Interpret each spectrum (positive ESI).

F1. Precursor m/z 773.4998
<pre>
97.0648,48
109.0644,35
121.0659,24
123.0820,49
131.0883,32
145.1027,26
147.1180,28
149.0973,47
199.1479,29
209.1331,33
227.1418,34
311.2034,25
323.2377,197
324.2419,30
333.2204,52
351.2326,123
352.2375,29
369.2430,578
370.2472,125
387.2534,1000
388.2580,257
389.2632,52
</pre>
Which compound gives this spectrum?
Ion formula C48H69O8+; adduct and structure open. Class: Steroids and steroid derivatives. (p = 0.93). tR 3.3 min.
Fragment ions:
- 387.2534: C24H35O4+
- 369.2430: C24H33O3+
- 351.2326: C24H31O2+
- 333.2204: C24H29O+
- 323.2377: C23H31O+
- 149.0973: C10H13O+
- 97.0648: C6H9O+

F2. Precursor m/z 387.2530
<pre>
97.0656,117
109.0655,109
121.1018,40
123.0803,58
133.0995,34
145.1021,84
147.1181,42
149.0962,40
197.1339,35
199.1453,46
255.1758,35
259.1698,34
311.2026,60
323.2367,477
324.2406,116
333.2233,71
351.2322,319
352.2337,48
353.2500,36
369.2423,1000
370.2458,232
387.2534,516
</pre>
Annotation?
Ion formula C24H35O4+; adduct and structure open. Class: Steroids and steroid derivatives. (p = 1.00). tR 3.3 min.
Fragment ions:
- 387.2534: C24H35O4+ (precursor)
- 369.2423: C24H33O3+ (loss of H2O)
- 351.2322: C24H31O2+ (loss of 2 H2O)
- 333.2233: C24H29O+ (loss of 3 H2O)
- 323.2367: C23H31O+ (loss of CH2O2 + H2O)
- 311.2026: C21H27O2+ (loss of C3H8O2)
- 147.1181: C11H15+
- 145.1021: C11H13+
- 123.0803: C8H11O+
- 121.1018: C9H13+
- 109.0655: C7H9O+
- 97.0656: C6H9O+

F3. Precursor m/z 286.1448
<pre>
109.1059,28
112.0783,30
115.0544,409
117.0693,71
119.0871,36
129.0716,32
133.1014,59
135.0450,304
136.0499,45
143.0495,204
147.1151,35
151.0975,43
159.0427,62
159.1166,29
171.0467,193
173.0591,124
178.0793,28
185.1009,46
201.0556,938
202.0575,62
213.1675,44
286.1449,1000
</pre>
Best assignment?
Tentative: Piperine (C17H19NO3, [M+H]+), O=C(C=CC=Cc1ccc2c(c1)OCO2)N1CCCCC1, or a close isomer. Belongs to Alkaloids and derivatives. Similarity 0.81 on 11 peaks. tR 3.6 min.
Fragment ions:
- 286.1449: C17H20NO3+ (precursor)
- 201.0556: C12H9O3+ (loss of C5H11N)
- 173.0591: C11H9O2+ (loss of C6H11NO)
- 143.0495: C10H7O+ (loss of C7H13NO2)
- 135.0450: C8H7O2+ (loss of C9H13NO)
- 117.0693: C9H9+ (loss of C8H11NO3)
- 115.0544: C9H7+ (loss of C8H13NO3)

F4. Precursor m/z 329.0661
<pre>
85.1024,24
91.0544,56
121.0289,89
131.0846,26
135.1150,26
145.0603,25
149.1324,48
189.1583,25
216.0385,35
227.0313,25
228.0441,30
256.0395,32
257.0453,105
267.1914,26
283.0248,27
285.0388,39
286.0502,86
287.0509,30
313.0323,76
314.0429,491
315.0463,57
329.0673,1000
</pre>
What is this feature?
Likely formula C17H12O7 ([M+H]+, ion C17H13O7+). Class: Flavonoids. (p = 0.90). tR 3.6 min.
Fragment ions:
- 329.0673: C17H13O7+ (precursor)
- 314.0429: C16H10O7+•
- 285.0388: C15H9O6+ (loss of C2H4O)
- 257.0453: C14H9O5+ (loss of C3H4O2)
- 121.0289: C7H5O2+
- 91.0544: C7H7+

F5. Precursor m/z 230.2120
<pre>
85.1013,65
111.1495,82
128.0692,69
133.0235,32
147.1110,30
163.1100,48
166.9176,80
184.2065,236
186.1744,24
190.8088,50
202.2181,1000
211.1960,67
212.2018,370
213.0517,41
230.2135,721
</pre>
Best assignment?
Likely formula C13H27NO2 ([M+H]+, ion C13H28NO2+). (p = 0.95). tR 3.6 min.
Fragment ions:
- 230.2135: C13H28NO2+ (precursor)
- 212.2018: C13H26NO+ (loss of H2O)
- 202.2181: C12H28NO+ (loss of CO)
- 184.2065: C12H26N+ (loss of CH2O2)
- 85.1013: C6H13+ (loss of C7H15NO2)

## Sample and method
Organism or sample type: Homo sapiens
Instrument: maXis
Study design: Fecal swab extracts from citizen-science participants were profiled by untargeted LC-MS/MS. The design compares people who reported no antibiotic use in the past year with those who used antibiotics recently.
Extract: 90% ethanol
Material: feces (swab extract)
Method: RP C18 LC-MS/MS positive, maXis qTOF
Dataset: AMG 500 antibiotics 09222016
